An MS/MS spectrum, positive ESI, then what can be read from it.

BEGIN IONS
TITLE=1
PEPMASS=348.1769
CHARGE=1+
56.0500 6 C3H6N+
70.0654 44 C4H8N+
74.0603 45 C3H8NO+
84.0445 12 C4H6NO+
84.0809 5 C5H10N+
86.0965 100 C5H12N+
88.0393 5 C3H6NO2+
101.0710 15 C4H9N2O+
110.0715 13 C5H8N3+
116.0709 51 C5H10NO2+
129.0661 38 C5H9N2O2+
132.1023 50 C6H14NO2+
136.0622 5
145.0976 16 C6H13N2O2+
157.0972 41 C7H13N2O2+
171.0765 56 C7H11N2O3+
189.0875 40 C7H13N2O4+
199.0722 7 C8H11N2O4+
201.1241 11 C9H17N2O3+
205.1010 34
217.0820 72 C8H13N2O5+
233.0955 6
247.1290 22 C10H19N2O5+
257.0807 13
267.0652 7
285.0758 75
303.0866 35
308.0916 12
END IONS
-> Ion C14H26N3O7+, likely [M+H]+ of C14H25N3O7; structure open. Likely class: Polypeptides. It comes off at 122 s.

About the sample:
Source: Staphylococcus aureus
MS platform: Q Exactive
Preparation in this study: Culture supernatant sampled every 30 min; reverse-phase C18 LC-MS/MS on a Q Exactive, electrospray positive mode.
This injection: method: C18 reverse phase, positive ESI, Q Exactive; material: culture supernatant; time: 150 min; medium: RPMI + 10% LB; strain: USA300
Project: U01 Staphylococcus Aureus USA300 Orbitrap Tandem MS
